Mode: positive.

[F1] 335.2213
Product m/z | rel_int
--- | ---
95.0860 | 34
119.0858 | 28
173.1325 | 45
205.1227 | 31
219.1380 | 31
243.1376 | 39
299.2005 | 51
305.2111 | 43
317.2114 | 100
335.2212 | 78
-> Main product ions: 317.2114 C20H29O3+, 305.2111 C19H29O3+, 299.2005 C20H27O2+, 219.1380 C14H19O2+, 173.1325 C13H17+, 95.0860 C7H11+. C20H31O4+; most likely C20H30O4 as [M+H]+. No structure assigned. Retention time: 487 s.

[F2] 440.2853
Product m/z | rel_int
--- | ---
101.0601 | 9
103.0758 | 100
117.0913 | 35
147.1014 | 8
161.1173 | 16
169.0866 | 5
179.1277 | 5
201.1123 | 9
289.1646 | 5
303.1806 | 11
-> Fragments: 161.1173 C8H17O3+, 117.0913 C6H13O2+, 103.0758 C5H11O2+. C20H42NO9+; most likely C20H38O9 as [M+NH4]+. No structure assigned. Retention time: 489 s.

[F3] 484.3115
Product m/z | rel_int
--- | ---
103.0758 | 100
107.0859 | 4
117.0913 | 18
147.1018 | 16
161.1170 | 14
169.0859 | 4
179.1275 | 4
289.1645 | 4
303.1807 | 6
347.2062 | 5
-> Peaks explained: 169.0859 C9H13O3+, 161.1170 C8H17O3+, 147.1018 C7H15O3+, 117.0913 C6H13O2+, 103.0758 C5H11O2+. C22H46NO10+; most likely C22H42O10 as [M+NH4]+. No structure assigned. Retention time: 490 s.

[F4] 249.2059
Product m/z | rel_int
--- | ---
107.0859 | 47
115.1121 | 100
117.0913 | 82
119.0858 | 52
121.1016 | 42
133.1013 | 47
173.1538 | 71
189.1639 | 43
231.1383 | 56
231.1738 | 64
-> Fragment formulas: 173.1538 C10H21O2+, 117.0913 C6H13O2+, 115.1121 C7H15O+. C13H29O4+; most likely C13H28O4 as [M+H]+. No structure assigned. Likely class: Organooxygen compounds. Retention time: 491 s.

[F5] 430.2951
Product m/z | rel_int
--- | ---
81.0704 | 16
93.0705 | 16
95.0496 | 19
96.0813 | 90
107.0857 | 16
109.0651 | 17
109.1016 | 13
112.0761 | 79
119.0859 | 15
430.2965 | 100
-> Main product ions: 112.0761 C6H10NO+, 109.0651 C7H9O+, 107.0857 C8H11+, 96.0813 C6H10N+, 95.0496 C6H7O+, 81.0704 C6H9+. Ion formula C26H40NO4+; adduct and structure open. Retention time: 494 s.

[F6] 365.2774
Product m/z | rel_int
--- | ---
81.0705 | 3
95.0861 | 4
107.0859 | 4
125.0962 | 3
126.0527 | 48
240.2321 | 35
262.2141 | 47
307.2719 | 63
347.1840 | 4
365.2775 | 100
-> Peaks explained: 307.2719 C17H36N2NaO+, 262.2141 C15H29NNaO+, 126.0527 C4H9NNaO2+. [M+Na]+ of C19H38N2O3: Lauramidopropyl betaine, CCCCCCCCCCCC(=O)NCCC[N+](C)(C)CC(=O)[O-], or an isomer much like it. Retention time: 501 s.
Possible structures for C19H38N2O3 [M+Na]+ (probability): Lauramidopropyl betaine, CCCCCCCCCCCC(=O)NCCC[N+](C)(C)CC(=O)[O-], p=91% | none of these, p=9%

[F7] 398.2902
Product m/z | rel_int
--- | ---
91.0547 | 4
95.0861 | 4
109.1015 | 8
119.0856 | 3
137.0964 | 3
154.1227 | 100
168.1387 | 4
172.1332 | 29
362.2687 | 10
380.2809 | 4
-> C22H40NO5+; most likely C22H39NO5 as [M+H]+. No structure assigned. Retention time: 506 s.
Possible structures for C22H39NO5 [M+H]+ (probability): O=C(O)CCCCCCCCCCCC(=O)NCC1(CC(=O)O)CCCCC1 (in silico), p=10% | none of these, p=90%

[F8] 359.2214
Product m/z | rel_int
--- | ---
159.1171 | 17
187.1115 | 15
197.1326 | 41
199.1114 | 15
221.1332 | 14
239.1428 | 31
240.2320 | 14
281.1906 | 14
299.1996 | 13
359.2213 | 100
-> Fragment formulas: 281.1906 C20H25O+, 199.1114 C14H15O+, 197.1326 C15H17+, 187.1115 C13H15O+, 159.1171 C12H15+. Ion formula C22H31O4+; adduct and structure open. Retention time: 507 s.

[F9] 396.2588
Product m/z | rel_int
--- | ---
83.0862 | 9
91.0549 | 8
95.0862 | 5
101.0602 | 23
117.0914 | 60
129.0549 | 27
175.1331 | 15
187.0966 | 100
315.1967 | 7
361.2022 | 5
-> Assigned ions: 187.0966 C9H15O4+, 129.0549 C6H9O3+, 117.0914 C6H13O2+, 101.0602 C5H9O2+. C18H38NO8+; most likely C18H34O8 as [M+NH4]+. No structure assigned. Retention time: 507 s.

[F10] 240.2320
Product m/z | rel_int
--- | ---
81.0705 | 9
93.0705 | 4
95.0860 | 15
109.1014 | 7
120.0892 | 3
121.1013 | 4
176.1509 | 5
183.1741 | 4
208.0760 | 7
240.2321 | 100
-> Ion formula C15H30NO+; adduct and structure open. Possibly formed in the source. Retention time: 514 s.

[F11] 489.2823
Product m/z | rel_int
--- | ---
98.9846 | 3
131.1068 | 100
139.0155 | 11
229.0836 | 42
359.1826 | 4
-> Assigned ions: 229.0836 C7H18O6P+, 131.1068 C7H15O2+. C21H46O10P+; most likely C21H45O10P as [M+H]+. No structure assigned. Retention time: 515 s.
Possible structures for C21H45O10P [M+H]+ (probability): tris[3-(3-methoxypropoxy)propyl] phosphate, COCCCOCCCOP(=O)(OCCCOCCCOC)OCCCOCCCOC, p=20% | COCC(C)OCC(C)OP(=O)(OC(C)COC(C)COC)OC(C)COC(C)COC (in silico), p=6% | tris[1-(1-methoxypropoxy)propyl] phosphate, CCC(OC)OC(CC)OP(=O)(OC(CC)OC(CC)OC)OC(CC)OC(CC)OC, p=4% | none of these, p=70%

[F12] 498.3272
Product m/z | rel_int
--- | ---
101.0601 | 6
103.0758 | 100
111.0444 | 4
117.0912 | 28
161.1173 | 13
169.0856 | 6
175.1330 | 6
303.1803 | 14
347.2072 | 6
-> Main product ions: 117.0912 C6H13O2+, 103.0758 C5H11O2+. C23H48NO10+; most likely C23H44O10 as [M+NH4]+. No structure assigned. Retention time: 522 s.

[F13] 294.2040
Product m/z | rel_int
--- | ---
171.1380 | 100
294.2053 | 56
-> C15H29NNaO3+; most likely C15H29NO3 as [M+Na]+. No structure assigned. Another ion of the same compound would help confirm this. Retention time: 525 s.

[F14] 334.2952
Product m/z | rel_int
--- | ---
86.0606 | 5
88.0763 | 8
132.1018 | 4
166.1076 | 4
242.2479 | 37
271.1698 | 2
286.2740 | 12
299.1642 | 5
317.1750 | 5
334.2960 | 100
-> Fragments: 286.2740 C17H36NO2+, 242.2479 C15H32NO+. Ion formula C18H40NO4+; adduct and structure open. Retention time: 527 s.

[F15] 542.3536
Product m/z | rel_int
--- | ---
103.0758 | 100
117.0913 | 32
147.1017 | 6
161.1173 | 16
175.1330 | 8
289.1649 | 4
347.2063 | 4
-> Main product ions: 175.1330 C9H19O3+, 161.1173 C8H17O3+, 117.0913 C6H13O2+, 103.0758 C5H11O2+. C25H52NO11+; most likely C25H48O11 as [M+NH4]+. No structure assigned. Retention time: 531 s.

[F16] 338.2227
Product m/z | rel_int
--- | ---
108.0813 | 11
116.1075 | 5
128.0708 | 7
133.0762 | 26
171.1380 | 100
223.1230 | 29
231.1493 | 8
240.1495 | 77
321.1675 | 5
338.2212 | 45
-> Fragment formulas: 240.1495 C15H18N3+, 231.1493 C14H19N2O+, 223.1230 C15H15N2+, 133.0762 C8H9N2+, 116.1075 C6H14NO+, 108.0813 C7H10N+. C21H28N3O+; most likely C21H27N3O as [M+H]+. No structure assigned. Likely class: Benzene and substituted derivatives. Retention time: 532 s.
Possible structures for C21H27N3O [M+H]+ (probability): CCCCCC(=O)NC(=Nc1ccc(C)cc1)Nc1ccc(C)cc1 (in silico), p=15% | none of these, p=85%

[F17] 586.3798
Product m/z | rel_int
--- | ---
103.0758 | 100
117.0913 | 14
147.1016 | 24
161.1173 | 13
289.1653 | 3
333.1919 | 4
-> C27H56NO12+; most likely C27H52O12 as [M+NH4]+. No structure assigned. Retention time: 536 s.

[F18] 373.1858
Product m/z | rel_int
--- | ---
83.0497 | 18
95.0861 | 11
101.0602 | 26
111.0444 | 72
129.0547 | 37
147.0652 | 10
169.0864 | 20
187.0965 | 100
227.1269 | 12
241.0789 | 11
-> Fragments: 187.0965 C9H15O4+, 129.0547 C6H9O3+, 111.0444 C6H7O2+, 101.0602 C5H9O2+. Ion formula C18H29O8+; adduct and structure open. Retention time: 536 s.

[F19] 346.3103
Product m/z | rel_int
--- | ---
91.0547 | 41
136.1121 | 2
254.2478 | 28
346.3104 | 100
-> Fragments: 254.2478 C16H32NO+, 91.0547 C7H7+. C23H40NO+; most likely C23H40NO as [M]+. No structure assigned. Likely class: Benzene and substituted derivatives. Retention time: 539 s.
Possible structures for C23H40NO [M]+ (probability): CC(=O)CCCCCCCCCCCC[N+](C)(C)Cc1ccccc1, p=6% | CCCCCCCCCCCC(=O)CC[N+](C)(C)Cc1ccccc1 (in silico), p=4% | CCCCCCCCC(=O)CCCCC[N+](C)(C)Cc1ccccc1 (in silico), p=3% | none of these, p=87%

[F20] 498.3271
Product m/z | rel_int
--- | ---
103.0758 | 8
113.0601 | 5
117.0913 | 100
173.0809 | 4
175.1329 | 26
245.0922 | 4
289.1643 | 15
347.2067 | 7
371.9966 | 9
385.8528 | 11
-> Assigned ions: 175.1329 C9H19O3+, 117.0913 C6H13O2+, 113.0601 C6H9O2+, 103.0758 C5H11O2+. C23H48NO10+; most likely C23H44O10 as [M+NH4]+. No structure assigned. Retention time: 546 s.

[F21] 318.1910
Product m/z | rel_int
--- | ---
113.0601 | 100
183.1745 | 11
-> Peaks explained: 183.1745 C12H23O+, 113.0601 C6H9O2+. C15H28NO6+; most likely C15H24O6 as [M+NH4]+. No structure assigned. Retention time: 548 s.

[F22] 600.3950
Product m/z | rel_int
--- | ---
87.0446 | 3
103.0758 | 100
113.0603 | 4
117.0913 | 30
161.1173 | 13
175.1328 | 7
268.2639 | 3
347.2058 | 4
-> Peaks explained: 175.1328 C9H19O3+, 161.1173 C8H17O3+, 117.0913 C6H13O2+, 103.0758 C5H11O2+. C28H58NO12+; most likely C28H54O12 as [M+NH4]+. No structure assigned. Retention time: 565 s.

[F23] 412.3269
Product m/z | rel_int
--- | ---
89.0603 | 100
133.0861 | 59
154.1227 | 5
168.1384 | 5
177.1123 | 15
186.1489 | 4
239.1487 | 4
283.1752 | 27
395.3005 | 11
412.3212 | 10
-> Peaks explained: 283.1752 C12H27O7+, 177.1123 C8H17O4+, 133.0861 C6H13O3+, 89.0603 C4H9O2+. C20H46NO7+; most likely C20H42O7 as [M+NH4]+. No structure assigned. Likely class: Organooxygen compounds. Retention time: 570 s.
Possible structures for C20H42O7 [M+NH4]+ (probability): CCCCCCCCOCCOCCOCCOCCOCCOCCO, p=43% | CCCCC(CC)COCCOCCOCCOCCOCCOCCO, p=3% | none of these, p=54%

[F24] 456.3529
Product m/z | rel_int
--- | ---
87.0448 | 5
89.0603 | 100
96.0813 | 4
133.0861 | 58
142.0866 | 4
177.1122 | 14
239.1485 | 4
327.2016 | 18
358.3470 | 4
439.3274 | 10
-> Assigned ions: 327.2016 C14H31O8+, 133.0861 C6H13O3+, 89.0603 C4H9O2+. C22H50NO8+; most likely C22H46O8 as [M+NH4]+. No structure assigned. Likely class: Organooxygen compounds. Retention time: 572 s.
Possible structures for C22H46O8 [M+NH4]+ (probability): CCCCCCCCOCCOCCOCCOCCOCCOCCOCCO, p=50% | CCCCC(CC)COCCOCCOCCOCCOCCOCCOCCO, p=7% | none of these, p=43%

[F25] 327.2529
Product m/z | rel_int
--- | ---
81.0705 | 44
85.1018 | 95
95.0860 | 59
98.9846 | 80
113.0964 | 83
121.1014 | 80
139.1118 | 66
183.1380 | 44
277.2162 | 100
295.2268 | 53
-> Peaks explained: 277.2162 C18H29O2+, 121.1014 C9H13+, 113.0964 C7H13O+, 85.1018 C6H13+. C19H35O4+; most likely C19H34O4 as [M+H]+. No structure assigned. Retention time: 573 s.

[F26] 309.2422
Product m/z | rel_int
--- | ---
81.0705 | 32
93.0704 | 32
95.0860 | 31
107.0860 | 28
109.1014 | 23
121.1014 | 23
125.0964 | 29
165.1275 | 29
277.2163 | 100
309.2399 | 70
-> Peaks explained: 277.2163 C18H29O2+, 165.1275 C11H17O+, 125.0964 C8H13O+, 95.0860 C7H11+, 93.0704 C7H9+, 81.0705 C6H9+. Level 3: related to FA 18:3;O, with +CH2 (+14.0157 Da). So [M+H]+ of C19H32O3. The scaffold is a hypothesis. Retention time: 573 s.

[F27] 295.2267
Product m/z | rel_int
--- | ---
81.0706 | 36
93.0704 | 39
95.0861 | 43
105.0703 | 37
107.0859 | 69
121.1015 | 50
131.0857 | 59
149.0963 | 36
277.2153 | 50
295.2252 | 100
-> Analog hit: FA 18:3;O2 | [M+H-H2O]+ | delta +2.0157 | +H2. Ion formula C18H31O3+. The scaffold is a hypothesis. Retention time: 579 s.

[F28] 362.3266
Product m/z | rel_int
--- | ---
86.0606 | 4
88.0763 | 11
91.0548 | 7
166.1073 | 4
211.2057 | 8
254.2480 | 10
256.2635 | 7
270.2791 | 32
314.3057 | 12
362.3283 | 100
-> Peaks explained: 314.3057 C19H40NO2+, 270.2791 C17H36NO+, 256.2635 C16H34NO+, 91.0548 C7H7+, 88.0763 C4H10NO+, 86.0606 C4H8NO+. Ion formula C20H44NO4+; adduct and structure open. Retention time: 582 s.

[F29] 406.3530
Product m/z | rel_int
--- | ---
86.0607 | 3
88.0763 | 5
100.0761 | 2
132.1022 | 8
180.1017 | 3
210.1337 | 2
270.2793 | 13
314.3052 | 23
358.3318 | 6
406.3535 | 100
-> Fragment formulas: 314.3052 C19H40NO2+, 270.2793 C17H36NO+, 132.1022 C6H14NO2+. Ion formula probably C22H48NO5+. Retention time: 582 s.

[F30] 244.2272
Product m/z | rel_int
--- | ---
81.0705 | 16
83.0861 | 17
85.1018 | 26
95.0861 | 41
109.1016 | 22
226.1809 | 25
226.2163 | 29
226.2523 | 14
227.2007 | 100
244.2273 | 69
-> Ion formula C14H30NO2+; adduct and structure open. Likely class: Organonitrogen compounds. Retention time: 583 s.

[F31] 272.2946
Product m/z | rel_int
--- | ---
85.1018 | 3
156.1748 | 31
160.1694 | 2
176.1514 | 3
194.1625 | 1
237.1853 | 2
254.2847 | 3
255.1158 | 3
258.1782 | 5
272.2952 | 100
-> Peaks explained: 254.2847 C17H36N+, 160.1694 C9H22NO+, 156.1748 C10H22N+, 85.1018 C6H13+. Ion formula C17H38NO+; adduct and structure open. Retention time: 592 s.

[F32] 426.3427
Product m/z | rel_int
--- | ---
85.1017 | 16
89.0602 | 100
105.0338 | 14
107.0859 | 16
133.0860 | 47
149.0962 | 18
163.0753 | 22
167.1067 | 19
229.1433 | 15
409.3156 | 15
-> Peaks explained: 163.0753 C10H11O2+, 133.0860 C6H13O3+, 89.0602 C4H9O2+. C21H48NO7+; most likely C21H44O7 as [M+NH4]+. No structure assigned. Retention time: 592 s.
Possible structures for C21H44O7 [M+NH4]+ (probability): CCCCCCCCCOCCOCCOCCOCCOCCOCCO, p=18% | none of these, p=82%

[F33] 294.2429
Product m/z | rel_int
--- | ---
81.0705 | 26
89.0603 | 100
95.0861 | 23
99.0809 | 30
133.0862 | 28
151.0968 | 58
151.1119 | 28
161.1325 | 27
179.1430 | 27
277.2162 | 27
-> Main product ions: 277.2162 C18H29O2+, 161.1325 C12H17+, 151.1119 C10H15O+, 99.0809 C6H11O+. Ion formula C18H32NO2+; adduct and structure open. Retention time: 593 s.

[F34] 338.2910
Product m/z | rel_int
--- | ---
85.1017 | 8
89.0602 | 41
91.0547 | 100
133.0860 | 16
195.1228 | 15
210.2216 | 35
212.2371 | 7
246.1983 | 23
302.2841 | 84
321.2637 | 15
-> Fragments: 321.2637 C17H37O5+, 210.2216 C14H28N+, 195.1228 C8H19O5+, 91.0547 C7H7+. Ion formula C17H40NO5+; adduct and structure open. Retention time: 595 s.

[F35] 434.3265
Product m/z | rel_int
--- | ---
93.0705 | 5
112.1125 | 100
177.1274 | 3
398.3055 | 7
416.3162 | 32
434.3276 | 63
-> Peaks explained: 416.3162 C26H42NO3+, 112.1125 C7H14N+. Ion formula C26H44NO4+; adduct and structure open. Retention time: 596 s.

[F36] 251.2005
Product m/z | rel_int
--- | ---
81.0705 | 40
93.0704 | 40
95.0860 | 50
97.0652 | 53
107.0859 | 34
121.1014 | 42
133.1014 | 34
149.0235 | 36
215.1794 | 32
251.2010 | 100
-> Main product ions: 133.1014 C10H13+, 121.1014 C9H13+, 97.0652 C6H9O+, 95.0860 C7H11+, 93.0704 C7H9+, 81.0705 C6H9+. Ion formula C16H27O2+; adduct and structure open. Retention time: 599 s.

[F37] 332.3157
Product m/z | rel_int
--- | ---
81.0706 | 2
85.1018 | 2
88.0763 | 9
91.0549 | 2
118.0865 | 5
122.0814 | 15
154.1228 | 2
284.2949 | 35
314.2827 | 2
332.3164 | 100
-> Peaks explained: 284.2949 C18H38NO+, 122.0814 C4H12NO3+, 118.0865 C5H12NO2+, 88.0763 C4H10NO+. Ion formula probably C19H42NO3+. Retention time: 601 s.

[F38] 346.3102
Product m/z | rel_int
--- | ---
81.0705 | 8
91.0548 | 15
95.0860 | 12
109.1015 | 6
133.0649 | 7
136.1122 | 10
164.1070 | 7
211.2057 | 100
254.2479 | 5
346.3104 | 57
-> Peaks explained: 211.2057 C14H27O+, 136.1122 C9H14N+, 95.0860 C7H11+, 91.0548 C7H7+. C23H40NO+; most likely C23H40NO as [M]+. No structure assigned. Retention time: 604 s.
Possible structures for C23H40NO [M]+ (probability): CCCCCCCCCCC(=O)CCC[N+](C)(C)Cc1ccccc1 (in silico), p=17% | none of these, p=83%

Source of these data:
Source given for the study: environmental samples
Instrument: Q Exactive
Preparation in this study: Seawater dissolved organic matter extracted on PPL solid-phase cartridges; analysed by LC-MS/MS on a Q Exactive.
Setting: coastal survey (MBHUI)
Material: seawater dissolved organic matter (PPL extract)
Extract: PPL solid phase extraction
Study: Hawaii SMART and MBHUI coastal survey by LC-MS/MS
Tags: DOM, Hawaii, Non-targeted LC-MS/MS
